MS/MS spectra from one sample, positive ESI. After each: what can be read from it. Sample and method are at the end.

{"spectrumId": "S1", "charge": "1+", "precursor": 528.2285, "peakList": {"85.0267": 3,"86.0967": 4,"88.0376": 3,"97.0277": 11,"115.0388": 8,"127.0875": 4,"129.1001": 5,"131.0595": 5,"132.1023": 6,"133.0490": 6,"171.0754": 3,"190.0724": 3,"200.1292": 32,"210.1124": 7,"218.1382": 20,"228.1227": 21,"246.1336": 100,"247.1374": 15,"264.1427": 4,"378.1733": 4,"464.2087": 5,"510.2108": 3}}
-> The ion is C21H38NO14+. It comes off at 1.0 min.
Peak assignments: m/z 378.1733 C16H28NO9+ | m/z 246.1336 C11H20NO5+ | m/z 228.1227 C11H18NO4+ | m/z 218.1382 C10H20NO4+ | m/z 210.1124 C11H16NO3+ | m/z 133.0490 C5H9O4+ | m/z 132.1023 C6H14NO2+ | m/z 115.0388 C5H7O3+ | m/z 97.0277 C5H5O2+ | m/z 86.0967 C5H12N+

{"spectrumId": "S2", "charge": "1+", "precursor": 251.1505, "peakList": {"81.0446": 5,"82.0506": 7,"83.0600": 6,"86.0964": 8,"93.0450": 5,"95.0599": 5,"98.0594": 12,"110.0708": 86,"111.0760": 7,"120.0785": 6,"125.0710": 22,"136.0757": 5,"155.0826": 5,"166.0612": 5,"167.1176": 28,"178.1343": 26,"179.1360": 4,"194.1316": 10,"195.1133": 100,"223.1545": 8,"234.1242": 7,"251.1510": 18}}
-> The ion is C12H19N4O2+. Class: Carboxylic acids and derivatives. It comes off at 1.0 min.
Peak assignments: m/z 251.1510 precursor | m/z 234.1242 C12H16N3O2+ | m/z 223.1545 C11H19N4O+ | m/z 195.1133 C10H15N2O2+ | m/z 178.1343 C10H16N3+ | m/z 167.1176 C9H15N2O+ | m/z 166.0612 C7H8N3O2+ | m/z 136.0757 C8H10NO+ | m/z 125.0710 C6H9N2O+ | m/z 110.0708 C5H8N3+ | m/z 98.0594 C5H8NO+ | m/z 95.0599 C5H7N2+ | m/z 93.0450 C5H5N2+ | m/z 86.0964 C5H12N+ | m/z 83.0600 C4H7N2+ | m/z 81.0446 C4H5N2+

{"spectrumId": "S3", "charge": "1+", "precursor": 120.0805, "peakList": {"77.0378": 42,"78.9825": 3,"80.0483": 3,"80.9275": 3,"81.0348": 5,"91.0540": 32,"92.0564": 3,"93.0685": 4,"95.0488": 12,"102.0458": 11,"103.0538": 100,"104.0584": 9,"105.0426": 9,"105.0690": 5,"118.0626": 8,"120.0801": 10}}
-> The ion is C8H10N+. It comes off at 1.1 min.
Peak assignments: m/z 120.0801 precursor | m/z 103.0538 C8H7+ | m/z 102.0458 C8H6+• | m/z 91.0540 C7H7+ | m/z 77.0378 C6H5+

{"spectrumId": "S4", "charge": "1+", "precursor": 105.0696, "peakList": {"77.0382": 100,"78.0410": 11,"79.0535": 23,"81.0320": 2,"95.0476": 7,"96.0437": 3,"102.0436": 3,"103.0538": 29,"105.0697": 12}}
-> The ion is C8H9+. It comes off at 1.4 min.
Peak assignments: m/z 105.0697 precursor | m/z 79.0535 C6H7+ | m/z 77.0382 C6H5+

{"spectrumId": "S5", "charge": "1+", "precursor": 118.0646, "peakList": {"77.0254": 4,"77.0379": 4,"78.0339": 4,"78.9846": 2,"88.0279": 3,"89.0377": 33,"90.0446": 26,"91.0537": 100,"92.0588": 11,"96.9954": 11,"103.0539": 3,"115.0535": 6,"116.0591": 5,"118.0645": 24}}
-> The ion is C8H8N+. It comes off at 2.2 min.
Peak assignments: m/z 91.0537 C7H7+ | m/z 89.0377 C7H5+ | m/z 78.0339 C5H4N+

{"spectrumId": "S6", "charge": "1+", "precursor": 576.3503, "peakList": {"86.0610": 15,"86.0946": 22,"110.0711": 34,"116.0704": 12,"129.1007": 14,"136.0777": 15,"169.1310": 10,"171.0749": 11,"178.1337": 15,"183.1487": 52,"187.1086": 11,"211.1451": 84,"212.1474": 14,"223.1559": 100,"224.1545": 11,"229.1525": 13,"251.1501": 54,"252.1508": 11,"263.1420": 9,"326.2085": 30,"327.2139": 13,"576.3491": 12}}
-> Likely formula C28H45N7O6 ([M+H]+, ion C28H46N7O6+). Class: Polypeptides. It comes off at 2.5 min.
Peak assignments: m/z 576.3491 precursor | m/z 263.1420 C19H19O+ | m/z 251.1501 C12H19N4O2+ | m/z 224.1545 C17H20+• | m/z 183.1487 C10H19N2O+ | m/z 178.1337 C10H16N3+ | m/z 171.0749 C5H9N5O2+• | m/z 116.0704 C5H10NO2+ | m/z 110.0711 C5H8N3+
Structure candidates for C28H45N7O6 [M+H]+, most likely first: CC(C)CC(NC(=O)C1CCCN1C(=O)C(CC(C)C)NC(=O)C(N)Cc1cnc[nH]1)C(=O)N1CCCC1C(=O)O, p=0.13 | CCC(C)C(NC(=O)C1CCCN1C(=O)C(NC(=O)C(N)Cc1cnc[nH]1)C(C)CC)C(=O)N1CCCC1C(=O)O (in silico), p=0.04 | CCC(C)C(NC(=O)C(N)Cc1cnc[nH]1)C(=O)N1CCCC1C(=O)NC(CC(C)C)C(=O)N1CCCC1C(=O)O (in silico), p=0.03 | something else, p=0.80

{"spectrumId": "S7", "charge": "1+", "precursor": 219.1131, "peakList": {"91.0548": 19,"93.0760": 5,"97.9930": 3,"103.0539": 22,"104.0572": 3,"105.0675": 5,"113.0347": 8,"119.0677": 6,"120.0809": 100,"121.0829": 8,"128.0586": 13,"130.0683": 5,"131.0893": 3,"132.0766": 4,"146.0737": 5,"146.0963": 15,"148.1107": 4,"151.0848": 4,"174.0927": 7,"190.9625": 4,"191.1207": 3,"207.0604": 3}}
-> Likely formula C12H14N2O2 ([M+H]+, ion C12H15N2O2+). Class: Carboxylic acids and derivatives. It comes off at 2.6 min.
Peak assignments: m/z 146.0963 C10H12N+ | m/z 120.0809 C8H10N+ | m/z 113.0347 C4H5N2O2+ | m/z 103.0539 C8H7+ | m/z 91.0548 C7H7+
Structure candidates for C12H14N2O2 [M+H]+, most likely first: Cyclo(L-Phe-Ala), CC1NC(=O)C(Cc2ccccc2)NC1=O, p=0.45 | something else, p=0.55

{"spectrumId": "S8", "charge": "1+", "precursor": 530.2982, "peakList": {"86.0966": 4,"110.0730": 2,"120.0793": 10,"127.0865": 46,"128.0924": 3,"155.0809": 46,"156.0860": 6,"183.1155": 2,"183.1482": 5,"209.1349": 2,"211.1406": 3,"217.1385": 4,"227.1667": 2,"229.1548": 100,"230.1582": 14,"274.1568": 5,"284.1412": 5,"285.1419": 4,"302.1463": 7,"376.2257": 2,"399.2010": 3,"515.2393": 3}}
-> Likely formula C27H39N5O6 ([M+H]+, ion C27H40N5O6+). It comes off at 2.8 min.
Peak assignments: m/z 302.1463 C11H20N5O5+ | m/z 229.1548 C11H21N2O3+ | m/z 183.1482 C10H19N2O+ | m/z 155.0809 C7H11N2O2+ | m/z 127.0865 C6H11N2O+
Structure candidates for C27H39N5O6 [M+H]+, most likely first: CCC(C)C(NC(=O)C1CCCN1C(=O)C(Cc1ccccc1)NC(=O)C1CCCN1C(=O)CN)C(=O)O, p=0.49 | CC(C)CC(NC(=O)C1CCCN1C(=O)C(Cc1ccccc1)NC(=O)C1CCCN1C(=O)CN)C(=O)O, p=0.21 | something else, p=0.30

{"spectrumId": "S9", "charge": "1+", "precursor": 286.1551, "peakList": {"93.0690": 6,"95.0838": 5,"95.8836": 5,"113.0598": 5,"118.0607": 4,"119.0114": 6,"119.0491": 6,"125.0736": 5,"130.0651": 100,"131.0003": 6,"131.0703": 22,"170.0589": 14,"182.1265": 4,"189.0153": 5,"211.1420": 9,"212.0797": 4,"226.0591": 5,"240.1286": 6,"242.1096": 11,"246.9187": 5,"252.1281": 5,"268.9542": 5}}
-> Likely formula C16H19N3O2 ([M+H]+, ion C16H20N3O2+). It comes off at 3.0 min.
Peak assignments: m/z 170.0589 C11H8NO+ | m/z 130.0651 C9H8N+ | m/z 119.0491 C8H7O+ | m/z 118.0607 C3H8N3O2+ | m/z 113.0598 C6H9O2+ | m/z 93.0690 C7H9+

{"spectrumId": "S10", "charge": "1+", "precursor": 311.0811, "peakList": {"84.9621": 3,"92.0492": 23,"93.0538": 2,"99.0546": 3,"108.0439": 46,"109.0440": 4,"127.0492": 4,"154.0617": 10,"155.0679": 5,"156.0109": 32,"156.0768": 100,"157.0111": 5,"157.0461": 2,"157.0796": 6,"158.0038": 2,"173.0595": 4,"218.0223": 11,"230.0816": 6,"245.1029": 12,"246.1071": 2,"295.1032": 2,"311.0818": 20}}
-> Neutral formula C12H14N4O4S ([M+H]+); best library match Sulfadimethoxine, SMILES COc1cc(NS(=O)(=O)c2ccc(N)cc2)nc(OC)n1. The spectrum does not separate it from Sulfadoxine (COc1ncnc(NS(=O)(=O)c2ccc(N)cc2)c1OC). It comes off at 3.4 min.
Peak assignments: m/z 311.0818 precursor | m/z 245.1029 C12H13N4O2+ | m/z 218.0223 C6H8N3O4S+ | m/z 156.0768 C6H10N3O2+ | m/z 156.0109 C6H6NO2S+ | m/z 154.0617 C6H8N3O2+ | m/z 127.0492 C5H7N2O2+ | m/z 108.0439 C6H6NO+ | m/z 92.0492 C6H6N+

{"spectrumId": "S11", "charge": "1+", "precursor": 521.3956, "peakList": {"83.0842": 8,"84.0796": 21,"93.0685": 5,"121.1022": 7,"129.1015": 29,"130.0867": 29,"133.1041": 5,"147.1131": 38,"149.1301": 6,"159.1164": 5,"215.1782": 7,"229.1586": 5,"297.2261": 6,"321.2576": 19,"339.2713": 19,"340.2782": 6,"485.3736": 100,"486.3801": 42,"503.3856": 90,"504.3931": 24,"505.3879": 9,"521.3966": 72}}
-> Level 2: Lys-DCA | C30H52N2O5 | [M+H]+ | CC(CCC(=O)NC(CCCCN)C(=O)O)C1CCC2C3CCC4CC(O)CCC4(C)C3CC(O)C12C Ambiguous: Lys-CDCA (CC(CCC(=O)NC(CCCCN)C(=O)O)C1CCC2C3C(O)CC4CC(O)CCC4(C)C3CCC12C) fits too. It comes off at 3.9 min.
Peak assignments: m/z 521.3966 precursor | m/z 504.3931 C30H52N2O4+• | m/z 503.3856 C30H51N2O4+ | m/z 486.3801 C30H50N2O3+• | m/z 485.3736 C30H49N2O3+ | m/z 229.1586 C16H21O+ | m/z 215.1782 C16H23+ | m/z 159.1164 C12H15+ | m/z 147.1131 C6H15N2O2+ | m/z 130.0867 C6H12NO2+ | m/z 129.1015 C6H13N2O+

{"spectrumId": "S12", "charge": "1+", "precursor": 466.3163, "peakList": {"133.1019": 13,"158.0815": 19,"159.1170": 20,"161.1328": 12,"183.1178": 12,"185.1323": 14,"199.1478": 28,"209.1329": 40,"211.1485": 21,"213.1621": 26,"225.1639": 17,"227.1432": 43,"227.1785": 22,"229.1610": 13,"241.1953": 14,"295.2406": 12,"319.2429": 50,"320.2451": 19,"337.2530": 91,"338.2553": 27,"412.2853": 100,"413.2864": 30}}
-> C26H43NO6, seen as [M+H]+. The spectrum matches glycocholic acid, CC(CCC(=O)NCC(=O)O)C1CCC2C3C(O)CC4CC(O)CCC4(C)C3CC(O)C12C (MSI level 2). Class: Lipids and lipid-like molecules > Steroids and steroid derivatives. It comes off at 4.2 min.
Peak assignments: m/z 412.2853 C26H38NO3+ | m/z 337.2530 C24H33O+ | m/z 319.2429 C24H31+ | m/z 241.1953 C18H25+ | m/z 227.1785 C17H23+ | m/z 227.1432 C16H19O+ | m/z 225.1639 C17H21+ | m/z 211.1485 C16H19+ | m/z 209.1329 C16H17+ | m/z 199.1478 C15H19+ | m/z 185.1323 C14H17+ | m/z 161.1328 C12H17+ | m/z 159.1170 C12H15+ | m/z 158.0815 C7H12NO3+ from *C(C)CCC(=O)NCC(=O)O

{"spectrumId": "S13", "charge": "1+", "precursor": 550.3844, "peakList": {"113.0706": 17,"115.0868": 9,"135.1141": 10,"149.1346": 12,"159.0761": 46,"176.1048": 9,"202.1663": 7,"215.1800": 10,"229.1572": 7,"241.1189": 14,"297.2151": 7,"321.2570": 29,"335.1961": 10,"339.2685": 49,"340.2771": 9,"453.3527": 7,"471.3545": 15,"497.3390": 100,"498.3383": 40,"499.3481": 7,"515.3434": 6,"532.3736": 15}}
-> [M+H]+ of Citrulline-DCA (C30H51N3O6); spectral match. CC(CCC(=O)NC(CCCNC(N)=O)C(=O)O)C1CCC2C3CCC4CC(O)CCC4(C)C3CC(O)C12C The isomer Citrulline-UDCA (CC(CCC(=O)NC(CCCNC(N)=O)C(=O)O)C1CCC2C3C(O)CC4CC(O)CCC4(C)C3CCC12C) fits about as well. It comes off at 4.6 min.
Peak assignments: m/z 532.3736 C30H50N3O5+ | m/z 497.3390 C30H45N2O4+ | m/z 339.2685 C24H35O+ | m/z 335.1961 C18H27N2O4+ | m/z 241.1189 C11H17N2O4+ | m/z 215.1800 C16H23+ | m/z 159.0761 C6H11N2O3+ | m/z 115.0868 C5H11N2O+ | m/z 113.0706 C5H9N2O+

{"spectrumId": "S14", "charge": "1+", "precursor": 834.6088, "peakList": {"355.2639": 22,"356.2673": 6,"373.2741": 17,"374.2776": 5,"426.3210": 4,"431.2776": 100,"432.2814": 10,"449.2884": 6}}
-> Ion formula probably C48H84NO10+. It comes off at 4.9 min.
Peak assignments: m/z 449.2884 C26H41O6+ | m/z 431.2776 C26H39O5+ | m/z 426.3210 C24H44NO5+ | m/z 373.2741 C24H37O3+ | m/z 355.2639 C24H35O2+

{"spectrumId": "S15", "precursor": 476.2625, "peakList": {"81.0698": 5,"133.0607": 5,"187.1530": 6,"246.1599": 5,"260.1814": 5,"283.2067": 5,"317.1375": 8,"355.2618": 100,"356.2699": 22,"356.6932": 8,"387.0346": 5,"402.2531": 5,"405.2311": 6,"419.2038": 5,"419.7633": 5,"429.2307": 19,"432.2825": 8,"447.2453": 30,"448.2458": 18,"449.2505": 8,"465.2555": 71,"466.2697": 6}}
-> Not annotated. It comes off at 4.9 min.

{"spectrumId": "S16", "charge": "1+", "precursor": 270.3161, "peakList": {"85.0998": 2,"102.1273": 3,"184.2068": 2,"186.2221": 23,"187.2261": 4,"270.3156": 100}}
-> The ion is C18H40N+. Class: Organonitrogen compounds. It comes off at 5.4 min.
Peak assignments: m/z 270.3156 precursor | m/z 186.2221 C12H28N+ | m/z 102.1273 C6H16N+

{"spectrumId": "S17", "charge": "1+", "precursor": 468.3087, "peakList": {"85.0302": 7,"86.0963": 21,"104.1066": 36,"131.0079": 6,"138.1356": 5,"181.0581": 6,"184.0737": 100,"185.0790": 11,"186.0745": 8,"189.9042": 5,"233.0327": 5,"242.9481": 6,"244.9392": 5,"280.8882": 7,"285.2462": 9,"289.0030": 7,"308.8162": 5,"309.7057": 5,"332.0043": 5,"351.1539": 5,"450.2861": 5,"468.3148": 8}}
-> Lipid: LPC 14:0 (C22H46NO7P, [M+H]+). It comes off at 5.5 min.
Peak assignments: m/z 184.0737 C5H15NO4P+ | m/z 104.1066 C5H14NO+ | m/z 86.0963 C5H12N+

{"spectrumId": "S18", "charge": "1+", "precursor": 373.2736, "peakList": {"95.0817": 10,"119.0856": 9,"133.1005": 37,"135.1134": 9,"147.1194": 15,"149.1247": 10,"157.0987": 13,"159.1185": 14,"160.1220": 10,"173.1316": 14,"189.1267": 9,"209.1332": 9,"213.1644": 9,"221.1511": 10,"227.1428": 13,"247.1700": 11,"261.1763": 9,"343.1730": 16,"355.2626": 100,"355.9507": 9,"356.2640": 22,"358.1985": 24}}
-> The ion is C24H37O3+. Class: Steroids and steroid derivatives. It comes off at 5.6 min.
Peak assignments: m/z 355.2626 C24H35O2+ | m/z 247.1700 C16H23O2+ | m/z 227.1428 C16H19O+ | m/z 213.1644 C16H21+ | m/z 189.1267 C13H17O+ | m/z 173.1316 C13H17+ | m/z 133.1005 C10H13+ | m/z 119.0856 C9H11+

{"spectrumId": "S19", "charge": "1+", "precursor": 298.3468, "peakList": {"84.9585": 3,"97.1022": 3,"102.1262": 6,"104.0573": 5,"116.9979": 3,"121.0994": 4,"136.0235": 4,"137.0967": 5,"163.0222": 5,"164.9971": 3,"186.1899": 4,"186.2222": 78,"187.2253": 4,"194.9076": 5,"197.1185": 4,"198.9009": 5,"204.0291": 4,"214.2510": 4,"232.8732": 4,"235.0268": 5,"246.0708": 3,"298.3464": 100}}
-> The ion is C20H44N+. Class: Organonitrogen compounds. It comes off at 5.8 min.
Peak assignments: m/z 298.3464 precursor | m/z 186.2222 C12H28N+

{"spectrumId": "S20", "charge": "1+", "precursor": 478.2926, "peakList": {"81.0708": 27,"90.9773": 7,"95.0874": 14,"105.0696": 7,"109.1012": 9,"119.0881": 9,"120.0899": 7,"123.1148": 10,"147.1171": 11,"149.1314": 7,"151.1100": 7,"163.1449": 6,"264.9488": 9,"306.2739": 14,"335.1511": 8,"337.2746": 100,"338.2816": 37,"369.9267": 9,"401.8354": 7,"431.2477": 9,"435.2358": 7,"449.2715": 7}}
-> Fragments are those of a lysophosphatidylethanolamine. Mass fits LPE 18:2, C23H44NO7P, as [M+H]+. It comes off at 5.9 min.
Peak assignments: m/z 338.2816 C17H41NO3P+ | m/z 337.2746 C21H37O3+ | m/z 149.1314 C11H17+ | m/z 147.1171 C11H15+ | m/z 109.1012 C8H13+ | m/z 105.0696 C8H9+

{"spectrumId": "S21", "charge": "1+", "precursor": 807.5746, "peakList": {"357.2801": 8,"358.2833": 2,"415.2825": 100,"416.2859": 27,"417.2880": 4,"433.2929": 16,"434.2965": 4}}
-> The ion is C48H80NaO8+. Class: Steroids and steroid derivatives. It comes off at 5.9 min.

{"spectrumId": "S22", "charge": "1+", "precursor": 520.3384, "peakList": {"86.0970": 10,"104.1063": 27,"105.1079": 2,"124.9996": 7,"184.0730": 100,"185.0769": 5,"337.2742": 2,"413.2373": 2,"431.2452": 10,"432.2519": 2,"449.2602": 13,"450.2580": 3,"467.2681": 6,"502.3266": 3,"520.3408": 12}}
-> Lipid: LPC 18:2 (C26H50NO7P, [M+H]+). It comes off at 6.0 min.
Peak assignments: m/z 520.3408 precursor | m/z 184.0730 C5H15NO4P+ | m/z 124.9996 C2H6O4P+ | m/z 104.1063 C5H14NO+ | m/z 86.0970 C5H12N+

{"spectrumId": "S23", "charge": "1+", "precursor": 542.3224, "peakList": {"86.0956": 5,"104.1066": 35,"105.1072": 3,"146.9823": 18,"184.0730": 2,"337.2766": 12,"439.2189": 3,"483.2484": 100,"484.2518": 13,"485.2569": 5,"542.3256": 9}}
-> Likely formula C26H50NO7P ([M+Na]+, ion C26H50NNaO7P+). Class: Glycerophospholipids. It comes off at 6.0 min.
Peak assignments: m/z 542.3256 precursor | m/z 483.2484 C23H41NaO7P+ | m/z 337.2766 C24H35N+• | m/z 146.9823 C2H5NaO4P+ | m/z 104.1066 C5H14NO+ | m/z 86.0956 C5H12N+

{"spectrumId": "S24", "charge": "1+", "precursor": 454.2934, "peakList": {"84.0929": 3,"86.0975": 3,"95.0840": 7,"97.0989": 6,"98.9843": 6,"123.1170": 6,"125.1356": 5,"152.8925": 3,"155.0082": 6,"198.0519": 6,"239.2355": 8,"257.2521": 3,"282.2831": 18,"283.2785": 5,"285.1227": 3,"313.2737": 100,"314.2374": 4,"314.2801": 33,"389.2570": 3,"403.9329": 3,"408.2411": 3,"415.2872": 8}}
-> LPE 16:0, C21H44NO7P, [M+H]+; lysophosphatidylethanolamine by its class-specific fragments. It comes off at 6.2 min.
Peak assignments: m/z 313.2737 C19H37O3+ | m/z 239.2355 C16H31O+ | m/z 198.0519 C5H13NO5P+ | m/z 123.1170 C9H15+ | m/z 98.9843 H4O4P+

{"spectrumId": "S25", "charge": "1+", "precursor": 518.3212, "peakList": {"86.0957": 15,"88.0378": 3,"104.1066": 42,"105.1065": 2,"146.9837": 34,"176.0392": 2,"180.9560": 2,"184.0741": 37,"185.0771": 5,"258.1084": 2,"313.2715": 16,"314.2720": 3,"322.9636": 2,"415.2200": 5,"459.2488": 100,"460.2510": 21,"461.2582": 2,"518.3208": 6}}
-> Lipid LPC 16:0 (C24H50NO7P, [M+Na]+); chains and positions are not fixed. It comes off at 6.2 min.
Peak assignments: m/z 518.3208 precursor | m/z 459.2488 C21H41NaO7P+ | m/z 415.2200 C19H37NaO6P+ | m/z 313.2715 C19H37O3+ | m/z 146.9837 C4H4O4P+ | m/z 104.1066 C5H14NO+ | m/z 86.0957 C5H12N+

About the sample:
Organism: Enterococcus faecium
Mass spectrometer: maXis
Preparation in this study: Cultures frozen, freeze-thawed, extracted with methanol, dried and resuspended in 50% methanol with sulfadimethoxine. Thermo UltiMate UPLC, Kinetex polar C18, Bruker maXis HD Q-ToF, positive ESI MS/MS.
Time: 72 h anaerobic incubation
Extract: methanol
Method: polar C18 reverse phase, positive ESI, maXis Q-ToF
Material: bacterial culture
Medium: fecal culture medium with bile salts
Strain: Enterococcus faecium 503
Title: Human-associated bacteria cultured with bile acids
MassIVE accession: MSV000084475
